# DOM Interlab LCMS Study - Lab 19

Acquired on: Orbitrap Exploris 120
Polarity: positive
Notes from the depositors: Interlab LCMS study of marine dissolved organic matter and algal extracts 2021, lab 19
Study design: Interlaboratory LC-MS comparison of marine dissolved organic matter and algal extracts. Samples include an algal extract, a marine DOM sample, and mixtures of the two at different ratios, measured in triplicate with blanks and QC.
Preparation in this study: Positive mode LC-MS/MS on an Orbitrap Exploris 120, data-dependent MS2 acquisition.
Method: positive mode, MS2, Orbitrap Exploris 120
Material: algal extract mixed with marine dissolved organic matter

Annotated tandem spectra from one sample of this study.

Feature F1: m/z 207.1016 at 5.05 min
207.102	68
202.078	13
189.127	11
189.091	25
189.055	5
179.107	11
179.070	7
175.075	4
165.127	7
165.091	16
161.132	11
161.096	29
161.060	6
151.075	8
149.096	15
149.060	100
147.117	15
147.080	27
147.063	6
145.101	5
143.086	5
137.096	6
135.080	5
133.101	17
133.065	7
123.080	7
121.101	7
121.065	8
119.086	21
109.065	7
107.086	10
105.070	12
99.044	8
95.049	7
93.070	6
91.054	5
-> Ion formula C12H15O3+; adduct and structure open.
Peak assignments: 207.102 = precursor | 189.091 = C12H13O2+ loss of H2O | 179.107 = C11H15O2+ loss of CO | 179.070 = C10H11O3+ loss of C2H4 | 175.075 = C11H11O2+ loss of CH4O | 165.091 = C10H13O2+ loss of C2H2O | 161.096 = C11H13O+ loss of CH2O2 | 161.060 = C10H9O2+ loss of C2H6O | 151.075 = C9H11O2+ loss of C3H4O | 149.096 = C10H13O+ loss of C2H2O2 | 149.060 = C9H9O2+ loss of C3H6O | 147.080 = C10H11O+ loss of C2H4O2 | 145.101 = C11H13+ loss of CH2O3 | 143.086 = C11H11+ loss of CH2O2 + H2O | 135.080 = C9H11O+ loss of C3H4O2 | 133.101 = C10H13+ loss of C2H2O3 | 133.065 = C9H9O+ loss of C3H6O2 | 121.065 = C8H9O+ loss of C4H6O2 | 119.086 = C9H11+ loss of C3H4O3 | 109.065 = C7H9O+ loss of C5H6O2 | 107.086 = C8H11+ loss of C4H4O3 | 105.070 = C8H9+ loss of C4H6O3 | 99.044 = C5H7O2+ loss of C7H8O | 95.049 = C6H7O+ loss of C6H8O2 | 93.070 = C7H9+ loss of C5H6O3 | 91.054 = C7H7+ loss of C5H8O3

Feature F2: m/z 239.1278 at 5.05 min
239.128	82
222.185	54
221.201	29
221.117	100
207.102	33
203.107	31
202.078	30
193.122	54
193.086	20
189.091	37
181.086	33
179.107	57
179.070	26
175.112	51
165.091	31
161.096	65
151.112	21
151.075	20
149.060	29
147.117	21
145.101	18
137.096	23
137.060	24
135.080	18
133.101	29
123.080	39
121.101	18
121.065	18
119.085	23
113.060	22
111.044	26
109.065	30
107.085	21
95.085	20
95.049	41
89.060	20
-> Ion C13H19O4+, likely [M+H]+ of C13H18O4; structure open.
Peak assignments: 239.128 = precursor | 221.117 = C13H17O3+ loss of H2O | 207.102 = C12H15O3+ loss of CH4O | 203.107 = C13H15O2+ loss of 2 H2O | 193.122 = C12H17O2+ loss of CH2O2 | 193.086 = C11H13O3+ loss of C2H6O | 189.091 = C12H13O2+ loss of CH6O2 | 181.086 = C10H13O3+ loss of C3H6O | 179.107 = C11H15O2+ loss of C2H4O2 | 179.070 = C10H11O3+ loss of C3H8O | 175.112 = C12H15O+ loss of CH2O2 + H2O | 165.091 = C10H13O2+ loss of C3H6O2 | 161.096 = C11H13O+ loss of C2H6O3 | 151.112 = C10H15O+ loss of C3H4O3 | 151.075 = C9H11O2+ loss of C4H8O2 | 149.060 = C9H9O2+ loss of C4H10O2 | 147.117 = C11H15+ loss of C2H4O4 | 145.101 = C11H13+ loss of C2H6O4 | 137.060 = C8H9O2+ loss of C5H10O2 | 135.080 = C9H11O+ loss of C4H8O3 | 133.101 = C10H13+ loss of C3H6O4 | 121.065 = C8H9O+ loss of C5H10O3 | 119.085 = C9H11+ loss of C4H8O4 | 113.060 = C6H9O2+ loss of C7H10O2 | 111.044 = C6H7O2+ loss of C7H12O2 | 109.065 = C7H9O+ loss of C6H10O3 | 107.085 = C8H11+ loss of C5H8O4 | 95.085 = C7H11+ loss of C6H8O4 | 95.049 = C6H7O+ loss of C7H12O3 | 89.060 = C4H9O2+ loss of C9H10O2

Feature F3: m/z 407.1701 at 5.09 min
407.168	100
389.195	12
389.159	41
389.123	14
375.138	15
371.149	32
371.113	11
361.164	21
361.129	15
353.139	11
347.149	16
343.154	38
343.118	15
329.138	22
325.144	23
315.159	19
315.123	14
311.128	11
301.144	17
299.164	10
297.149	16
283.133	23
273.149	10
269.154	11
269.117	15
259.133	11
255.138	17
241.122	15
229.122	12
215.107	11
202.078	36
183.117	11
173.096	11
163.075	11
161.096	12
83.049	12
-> Ion C21H27O8+, likely [M+H]+ of C21H26O8; structure open.
Peak assignments: 407.168 = precursor | 389.159 = C21H25O7+ loss of H2O | 371.149 = C21H23O6+ loss of 2 H2O | 361.164 = C20H25O6+ loss of CH2O2 | 361.129 = C19H21O7+ loss of C2H6O | 353.139 = C21H21O5+ loss of 3 H2O | 347.149 = C19H23O6+ loss of C2H4O2 | 343.154 = C20H23O5+ loss of CH2O2 + H2O | 343.118 = C19H19O6+ loss of C2H8O2 | 329.138 = C19H21O5+ loss of C2H6O3 | 325.144 = C20H21O4+ loss of CH6O4 | 315.159 = C19H23O4+ loss of C2H4O4 | 315.123 = C18H19O5+ loss of C3H8O3 | 311.128 = C19H19O4+ loss of C2H8O4 | 301.144 = C18H21O4+ loss of C3H6O4 | 299.164 = C19H23O3+ loss of C2H4O5 | 297.149 = C19H21O3+ loss of C2H6O5 | 283.133 = C18H19O3+ loss of C3H8O5 | 273.149 = C17H21O3+ loss of C4H6O5 | 269.154 = C18H21O2+ loss of C3H6O6 | 269.117 = C17H17O3+ loss of C4H10O5 | 259.133 = C16H19O3+ loss of C5H8O5 | 255.138 = C17H19O2+ loss of C4H8O6 | 241.122 = C16H17O2+ loss of C5H10O6 | 229.122 = C15H17O2+ loss of C6H10O6 | 215.107 = C14H15O2+ loss of C7H12O6 | 183.117 = C14H15+ | 173.096 = C12H13O+ | 163.075 = C10H11O2+ | 161.096 = C11H13O+ | 83.049 = C5H7O+

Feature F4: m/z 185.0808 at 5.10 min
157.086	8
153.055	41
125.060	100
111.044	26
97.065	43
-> Ion formula C9H13O4+; adduct and structure open.
Peak assignments: 157.086 = C8H13O3+ loss of CO | 153.055 = C8H9O3+ loss of CH4O | 125.060 = C7H9O2+ loss of C2H4O2 | 111.044 = C6H7O2+ loss of C3H6O2 | 97.065 = C6H9O+ loss of C3H4O3

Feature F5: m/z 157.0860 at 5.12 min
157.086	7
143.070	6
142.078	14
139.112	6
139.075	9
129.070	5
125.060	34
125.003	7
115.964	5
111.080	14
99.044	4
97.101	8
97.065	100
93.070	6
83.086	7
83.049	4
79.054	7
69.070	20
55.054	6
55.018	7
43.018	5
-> Ion formula C8H13O3+; adduct and structure open.
Peak assignments: 157.086 = precursor | 143.070 = C7H11O3+ loss of CH2 | 139.075 = C8H11O2+ loss of H2O | 125.060 = C7H9O2+ loss of CH4O | 111.080 = C7H11O+ loss of CH2O2 | 99.044 = C5H7O2+ loss of C3H6O | 97.065 = C6H9O+ loss of C2H4O2 | 93.070 = C7H9+ loss of CH2O2 + H2O | 83.086 = C6H11+ loss of C2H2O3 | 83.049 = C5H7O+ loss of C3H6O2 | 79.054 = C6H7+ loss of C2H6O3 | 69.070 = C5H9+ loss of C3H4O3 | 55.054 = C4H7+ loss of C4H6O3 | 55.018 = C3H3O+ loss of C5H10O2 | 43.018 = C2H3O+ loss of C6H10O2

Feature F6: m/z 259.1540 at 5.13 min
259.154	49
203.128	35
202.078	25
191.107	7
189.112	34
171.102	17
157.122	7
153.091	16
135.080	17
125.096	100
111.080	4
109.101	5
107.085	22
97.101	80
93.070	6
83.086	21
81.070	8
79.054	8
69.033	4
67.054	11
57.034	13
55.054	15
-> Ion formula C13H23O5+; adduct and structure open.
Peak assignments: 259.154 = precursor | 203.128 = C10H19O4+ loss of C3H4O | 191.107 = C12H15O2+ loss of CH8O3 | 189.112 = C9H17O4+ loss of C4H6O | 171.102 = C9H15O3+ loss of C4H8O2 | 157.122 = C9H17O2+ loss of C4H6O3 | 153.091 = C9H13O2+ loss of C4H10O3 | 135.080 = C9H11O+ loss of C4H12O4 | 125.096 = C8H13O+ loss of C5H10O4 | 111.080 = C7H11O+ loss of C6H12O4 | 109.101 = C8H13+ loss of C5H10O5 | 107.085 = C8H11+ loss of C5H12O5 | 97.101 = C7H13+ loss of C6H10O5 | 93.070 = C7H9+ loss of C6H14O5 | 83.086 = C6H11+ loss of C7H12O5 | 81.070 = C6H9+ loss of C7H14O5 | 79.054 = C6H7+ loss of C7H16O5 | 69.033 = C4H5O+ loss of C9H18O4 | 67.054 = C5H7+ loss of C8H16O5 | 57.034 = C3H5O+ | 55.054 = C4H7+

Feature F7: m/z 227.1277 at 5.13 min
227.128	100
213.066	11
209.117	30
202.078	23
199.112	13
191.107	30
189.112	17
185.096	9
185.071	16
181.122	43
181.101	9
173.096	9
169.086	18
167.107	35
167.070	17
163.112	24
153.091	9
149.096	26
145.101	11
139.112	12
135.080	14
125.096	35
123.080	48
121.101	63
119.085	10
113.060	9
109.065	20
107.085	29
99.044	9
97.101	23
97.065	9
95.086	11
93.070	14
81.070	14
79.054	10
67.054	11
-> Ion formula C12H19O4+; adduct and structure open.
Peak assignments: 227.128 = precursor | 209.117 = C12H17O3+ loss of H2O | 191.107 = C12H15O2+ loss of 2 H2O | 189.112 = C9H17O4+ loss of C3H2 | 181.122 = C11H17O2+ loss of CH2O2 | 173.096 = C12H13O+ loss of 3 H2O | 169.086 = C9H13O3+ loss of C3H6O | 167.107 = C10H15O2+ loss of C2H4O2 | 167.070 = C9H11O3+ loss of C3H8O | 163.112 = C11H15O+ loss of CH2O2 + H2O | 153.091 = C9H13O2+ loss of C3H6O2 | 149.096 = C10H13O+ loss of C2H6O3 | 145.101 = C11H13+ loss of CH6O4 | 139.112 = C9H15O+ loss of C3H4O3 | 135.080 = C9H11O+ loss of C3H8O3 | 125.096 = C8H13O+ loss of C4H6O3 | 119.085 = C9H11+ loss of C3H8O4 | 113.060 = C6H9O2+ loss of C6H10O2 | 109.065 = C7H9O+ loss of C5H10O3 | 107.085 = C8H11+ loss of C4H8O4 | 99.044 = C5H7O2+ loss of C7H12O2 | 97.101 = C7H13+ loss of C5H6O4 | 97.065 = C6H9O+ loss of C6H10O3 | 95.086 = C7H11+ loss of C5H8O4 | 93.070 = C7H9+ loss of C5H10O4 | 81.070 = C6H9+ loss of C6H10O4 | 79.054 = C6H7+ loss of C6H12O4 | 67.054 = C5H7+ loss of C7H12O4

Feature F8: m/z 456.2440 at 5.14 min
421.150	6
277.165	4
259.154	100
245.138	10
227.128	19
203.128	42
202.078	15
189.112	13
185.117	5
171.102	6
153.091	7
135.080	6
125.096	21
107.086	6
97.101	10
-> Ion C19H38NO11+, likely [M+NH4]+ of C19H34O11; structure open. Class: Glycerolipids.
Peak assignments: 277.165 = C13H25O6+ loss of C6H13NO5 | 259.154 = C13H23O5+ loss of C6H15NO6 | 245.138 = C12H21O5+ | 227.128 = C12H19O4+ | 203.128 = C10H19O4+ | 189.112 = C9H17O4+ | 185.117 = C10H17O3+ | 171.102 = C9H15O3+ | 153.091 = C9H13O2+ | 135.080 = C9H11O+ | 125.096 = C8H13O+ | 107.086 = C8H11+ | 97.101 = C7H13+

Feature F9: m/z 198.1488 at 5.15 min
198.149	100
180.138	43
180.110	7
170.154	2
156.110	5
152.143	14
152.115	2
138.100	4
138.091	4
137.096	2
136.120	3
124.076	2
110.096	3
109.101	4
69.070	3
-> Ion formula C11H20NO2+; adduct and structure open.
Peak assignments: 198.149 = precursor | 180.138 = C11H18NO+ loss of H2O | 170.154 = C10H20NO+ loss of CO | 152.143 = C10H18N+ loss of CH2O2 | 138.091 = C8H12NO+ loss of C3H8O | 124.076 = C7H10NO+ loss of C4H10O | 110.096 = C7H12N+ loss of C4H8O2 | 109.101 = C8H13+ loss of C3H7NO2 | 69.070 = C5H9+ loss of C6H11NO2

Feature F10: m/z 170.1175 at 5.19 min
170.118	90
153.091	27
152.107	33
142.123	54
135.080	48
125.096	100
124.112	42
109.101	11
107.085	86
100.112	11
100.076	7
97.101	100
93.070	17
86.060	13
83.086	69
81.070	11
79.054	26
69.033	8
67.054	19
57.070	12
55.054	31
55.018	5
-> Ion formula C9H16NO2+; adduct and structure open. May be an in-source fragment.
Peak assignments: 170.118 = precursor | 153.091 = C9H13O2+ loss of NH3 | 152.107 = C9H14NO+ loss of H2O | 142.123 = C8H16NO+ loss of CO | 135.080 = C9H11O+ loss of H2O + NH3 | 125.096 = C8H13O+ loss of CH3NO | 124.112 = C8H14N+ loss of CH2O2 | 109.101 = C8H13+ loss of CH3NO2 | 107.085 = C8H11+ loss of CH5NO2 | 100.112 = C6H14N+ loss of C3H2O2 | 100.076 = C5H10NO+ loss of C4H6O | 97.101 = C7H13+ loss of C2H3NO2 | 93.070 = C7H9+ loss of C2H7NO2 | 86.060 = C4H8NO+ loss of C5H8O | 83.086 = C6H11+ loss of C3H5NO2 | 81.070 = C6H9+ loss of C3H7NO2 | 79.054 = C6H7+ loss of C3H9NO2 | 69.033 = C4H5O+ loss of C5H11NO | 67.054 = C5H7+ loss of C4H9NO2 | 57.070 = C4H9+ loss of C5H7NO2 | 55.054 = C4H7+ loss of C5H9NO2 | 55.018 = C3H3O+ loss of C6H13NO

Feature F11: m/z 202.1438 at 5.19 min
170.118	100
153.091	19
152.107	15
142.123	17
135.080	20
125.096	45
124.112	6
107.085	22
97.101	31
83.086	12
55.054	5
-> Ion formula C10H20NO3+; adduct and structure open. Class: Fatty Acyls.
Peak assignments: 170.118 = C9H16NO2+ loss of CH4O | 153.091 = C9H13O2+ loss of CH7NO | 152.107 = C9H14NO+ loss of CH6O2 | 142.123 = C8H16NO+ loss of C2H4O2 | 135.080 = C9H11O+ loss of CH9NO2 | 125.096 = C8H13O+ loss of C2H7NO2 | 124.112 = C8H14N+ loss of C2H6O3 | 107.085 = C8H11+ loss of C2H9NO3 | 97.101 = C7H13+ loss of C3H7NO3 | 83.086 = C6H11+ loss of C4H9NO3 | 55.054 = C4H7+ loss of C6H13NO3

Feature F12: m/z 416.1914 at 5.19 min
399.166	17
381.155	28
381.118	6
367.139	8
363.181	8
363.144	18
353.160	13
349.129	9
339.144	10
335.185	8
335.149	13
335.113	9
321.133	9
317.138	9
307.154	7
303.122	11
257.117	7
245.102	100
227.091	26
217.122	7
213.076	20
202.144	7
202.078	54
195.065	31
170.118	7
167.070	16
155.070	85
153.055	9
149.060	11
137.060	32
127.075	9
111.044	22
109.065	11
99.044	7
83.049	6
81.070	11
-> Ion formula C19H30NO9+; adduct and structure open.
Peak assignments: 381.155 = C19H25O8+ loss of H2O + NH3 | 367.139 = C18H23O8+ loss of CH7NO | 363.144 = C19H23O7+ loss of 2 H2O + NH3 | 353.160 = C18H25O7+ loss of CH5NO2 | 349.129 = C18H21O7+ loss of CH9NO2 | 339.144 = C17H23O7+ loss of C2H7NO2 | 335.149 = C18H23O6+ loss of CH7NO3 | 335.113 = C17H19O7+ loss of C2H11NO2 | 321.133 = C17H21O6+ loss of C2H9NO3 | 317.138 = C18H21O5+ loss of CH9NO4 | 307.154 = C17H23O5+ loss of C2H7NO4 | 303.122 = C17H19O5+ loss of C2H11NO4 | 257.117 = C16H17O3+ loss of C3H13NO6 | 245.102 = C11H17O6+ loss of C8H13NO3 | 227.091 = C11H15O5+ loss of C8H15NO4 | 217.122 = C14H17O2+ loss of C5H13NO7 | 213.076 = C10H13O5+ | 202.144 = C10H20NO3+ | 195.065 = C10H11O4+ | 170.118 = C9H16NO2+ | 167.070 = C9H11O3+ | 155.070 = C8H11O3+ | 153.055 = C8H9O3+ | 149.060 = C9H9O2+ | 137.060 = C8H9O2+ | 127.075 = C7H11O2+ | 111.044 = C6H7O2+ | 109.065 = C7H9O+ | 99.044 = C5H7O2+ | 83.049 = C5H7O+ | 81.070 = C6H9+

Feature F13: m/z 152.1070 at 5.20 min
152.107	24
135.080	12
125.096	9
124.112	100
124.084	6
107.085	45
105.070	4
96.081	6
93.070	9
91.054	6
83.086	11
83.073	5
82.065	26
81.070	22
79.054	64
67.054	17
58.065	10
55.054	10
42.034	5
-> Ion formula C9H14NO+; adduct and structure open. May be an in-source fragment. Co-elutes with F10, which gives this ion as a fragment: possibly formed in the source.
Peak assignments: 152.107 = precursor | 135.080 = C9H11O+ loss of NH3 | 125.096 = C8H13O+ loss of HCN | 124.112 = C8H14N+ loss of CO | 107.085 = C8H11+ loss of CH3NO | 105.070 = C8H9+ loss of CH5NO | 96.081 = C6H10N+ loss of C3H4O | 93.070 = C7H9+ loss of C2H5NO | 91.054 = C7H7+ loss of C2H7NO | 83.086 = C6H11+ loss of C3H3NO | 82.065 = C5H8N+ loss of C4H6O | 81.070 = C6H9+ loss of C3H5NO | 79.054 = C6H7+ loss of C3H7NO | 67.054 = C5H7+ loss of C4H7NO | 58.065 = C3H8N+ loss of C6H6O | 55.054 = C4H7+ loss of C5H7NO | 42.034 = C2H4N+ loss of C7H10O

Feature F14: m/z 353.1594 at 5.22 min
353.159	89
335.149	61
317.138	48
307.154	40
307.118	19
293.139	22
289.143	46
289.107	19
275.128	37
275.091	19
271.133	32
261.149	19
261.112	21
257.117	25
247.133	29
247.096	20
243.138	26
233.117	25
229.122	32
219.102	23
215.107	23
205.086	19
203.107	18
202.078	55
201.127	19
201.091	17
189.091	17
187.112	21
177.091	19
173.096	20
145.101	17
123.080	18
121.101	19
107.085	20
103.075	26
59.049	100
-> Ion C18H25O7+, likely [M+H]+ of C18H24O7; structure open.
Peak assignments: 353.159 = precursor | 335.149 = C18H23O6+ loss of H2O | 317.138 = C18H21O5+ loss of 2 H2O | 307.154 = C17H23O5+ loss of CH2O2 | 307.118 = C16H19O6+ loss of C2H6O | 293.139 = C16H21O5+ loss of C2H4O2 | 289.143 = C17H21O4+ loss of CH2O2 + H2O | 289.107 = C16H17O5+ loss of C2H8O2 | 275.128 = C16H19O4+ loss of C2H6O3 | 275.091 = C15H15O5+ loss of C3H10O2 | 271.133 = C17H19O3+ loss of CH6O4 | 261.149 = C16H21O3+ loss of C2H4O4 | 261.112 = C15H17O4+ loss of C3H8O3 | 257.117 = C16H17O3+ loss of C2H8O4 | 247.133 = C15H19O3+ loss of C3H6O4 | 247.096 = C14H15O4+ loss of C4H10O3 | 243.138 = C16H19O2+ loss of C2H6O5 | 233.117 = C14H17O3+ loss of C4H8O4 | 229.122 = C15H17O2+ loss of C3H8O5 | 219.102 = C13H15O3+ loss of C5H10O4 | 215.107 = C14H15O2+ loss of C4H10O5 | 205.086 = C12H13O3+ loss of C6H12O4 | 203.107 = C13H15O2+ loss of C5H10O5 | 201.127 = C14H17O+ loss of C4H8O6 | 201.091 = C13H13O2+ loss of C5H12O5 | 189.091 = C12H13O2+ loss of C6H12O5 | 187.112 = C13H15O+ loss of C5H10O6 | 177.091 = C11H13O2+ loss of C7H12O5 | 173.096 = C12H13O+ loss of C6H12O6 | 145.101 = C11H13+ | 107.085 = C8H11+ | 103.075 = C5H11O2+ | 59.049 = C3H7O+
Ranked candidates for C18H24O7 [M+H]+: 0.07 CC1C(=O)OC2CC34C5CC(C(C)(C)C)C3C(O)OC4(C(=O)O5)C21O | 0.03 C=C(C)C1C2OC(=O)C1C1(O)C3OC3C3(CCC(C)(O)O3)C1(C)C2O | 0.90 something else

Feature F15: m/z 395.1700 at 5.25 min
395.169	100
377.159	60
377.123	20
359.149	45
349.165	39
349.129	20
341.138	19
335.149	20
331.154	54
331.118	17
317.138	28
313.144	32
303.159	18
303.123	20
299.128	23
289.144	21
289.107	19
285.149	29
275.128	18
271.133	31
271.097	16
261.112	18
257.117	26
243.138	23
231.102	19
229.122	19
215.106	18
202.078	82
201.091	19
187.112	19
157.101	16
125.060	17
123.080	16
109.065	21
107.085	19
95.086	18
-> Ion C20H27O8+, likely [M+H]+ of C20H26O8; structure open.
Peak assignments: 395.169 = precursor | 377.159 = C20H25O7+ loss of H2O | 359.149 = C20H23O6+ loss of 2 H2O | 349.165 = C19H25O6+ loss of CH2O2 | 349.129 = C18H21O7+ loss of C2H6O | 341.138 = C20H21O5+ loss of 3 H2O | 335.149 = C18H23O6+ loss of C2H4O2 | 331.154 = C19H23O5+ loss of CH2O2 + H2O | 331.118 = C18H19O6+ loss of C2H8O2 | 317.138 = C18H21O5+ loss of C2H6O3 | 313.144 = C19H21O4+ loss of CH6O4 | 303.159 = C18H23O4+ loss of C2H4O4 | 303.123 = C17H19O5+ loss of C3H8O3 | 299.128 = C18H19O4+ loss of C2H8O4 | 289.144 = C17H21O4+ loss of C3H6O4 | 289.107 = C16H17O5+ loss of C4H10O3 | 285.149 = C18H21O3+ loss of C2H6O5 | 275.128 = C16H19O4+ loss of C4H8O4 | 271.133 = C17H19O3+ loss of C3H8O5 | 261.112 = C15H17O4+ loss of C5H10O4 | 257.117 = C16H17O3+ loss of C4H10O5 | 243.138 = C16H19O2+ loss of C4H8O6 | 231.102 = C14H15O3+ loss of C6H12O5 | 229.122 = C15H17O2+ loss of C5H10O6 | 215.106 = C14H15O2+ loss of C6H12O6 | 201.091 = C13H13O2+ loss of C7H14O6 | 187.112 = C13H15O+ | 157.101 = C12H13+ | 125.060 = C7H9O2+ | 109.065 = C7H9O+ | 107.085 = C8H11+ | 95.086 = C7H11+

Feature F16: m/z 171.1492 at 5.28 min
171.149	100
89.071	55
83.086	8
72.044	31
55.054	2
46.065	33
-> [M+H]+ of C9H18N2O: 3-Cyclohexyl-1,1-dimethylurea, CN(C)C(=O)NC1CCCCC1. Class: Organic carbonic acids and derivatives.
Peak assignments: 171.149 = precursor | 89.071 = C3H9N2O+ loss of C6H10 | 83.086 = C6H11+ (piece *C1CCCCC1) | 72.044 = C3H6NO+ loss of C6H13N | 55.054 = C4H7+ loss of C5H12N2O | 46.065 = C2H8N+ loss of C7H11NO
Ranked candidates for C9H18N2O [M+H]+: 0.92 3-Cyclohexyl-1,1-dimethylurea, CN(C)C(=O)NC1CCCCC1 | 0.08 something else

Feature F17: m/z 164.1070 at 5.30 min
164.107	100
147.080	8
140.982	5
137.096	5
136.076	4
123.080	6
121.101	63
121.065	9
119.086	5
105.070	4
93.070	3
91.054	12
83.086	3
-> Ion formula C10H14NO+; adduct and structure open.
Peak assignments: 164.107 = precursor | 147.080 = C10H11O+ loss of NH3 | 136.076 = C8H10NO+ loss of C2H4 | 121.065 = C8H9O+ loss of C2H5N | 119.086 = C9H11+ loss of CH3NO | 105.070 = C8H9+ loss of C2H5NO | 93.070 = C7H9+ loss of C3H5NO | 91.054 = C7H7+ loss of C3H7NO | 83.086 = C6H11+ loss of C4H3NO

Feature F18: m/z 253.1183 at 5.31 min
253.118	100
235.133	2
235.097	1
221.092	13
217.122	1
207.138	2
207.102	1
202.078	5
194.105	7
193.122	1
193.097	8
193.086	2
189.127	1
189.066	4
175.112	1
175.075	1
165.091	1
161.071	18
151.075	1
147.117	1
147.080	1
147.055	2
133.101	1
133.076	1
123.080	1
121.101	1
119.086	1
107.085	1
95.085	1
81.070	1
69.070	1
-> Ion C12H17N2O4+, likely [M+H]+ of C12H16N2O4; structure open.
Peak assignments: 253.118 = precursor | 221.092 = C11H13N2O3+ loss of CH4O | 194.105 = C10H14N2O2+• | 193.097 = C10H13N2O2+ loss of C2H4O2 | 193.086 = C11H13O3+ loss of CH4N2O | 189.066 = C10H9N2O2+ loss of C2H8O2 | 175.075 = C11H11O2+ loss of CH6N2O2 | 165.091 = C10H13O2+ loss of C2H4N2O2 | 161.071 = C9H9N2O+ loss of C3H8O3 | 151.075 = C9H11O2+ loss of C3H6N2O2 | 147.117 = C11H15+ loss of CH2N2O4 | 147.080 = C10H11O+ loss of C2H6N2O3 | 147.055 = C8H7N2O+ loss of C4H10O3 | 133.101 = C10H13+ loss of C2H4N2O4 | 133.076 = C8H9N2+ loss of C4H8O4 | 119.086 = C9H11+ loss of C3H6N2O4 | 107.085 = C8H11+ loss of C4H6N2O4 | 95.085 = C7H11+ loss of C5H6N2O4 | 81.070 = C6H9+ loss of C6H8N2O4 | 69.070 = C5H9+ loss of C7H8N2O4
Ranked candidates for C12H16N2O4 [M+H]+: 0.11 methyl 3-[5-(3-methoxy-3-oxopropyl)pyrazin-2-yl]propanoate, COC(=O)CCc1cnc(CCC(=O)OC)cn1 | 0.89 something else
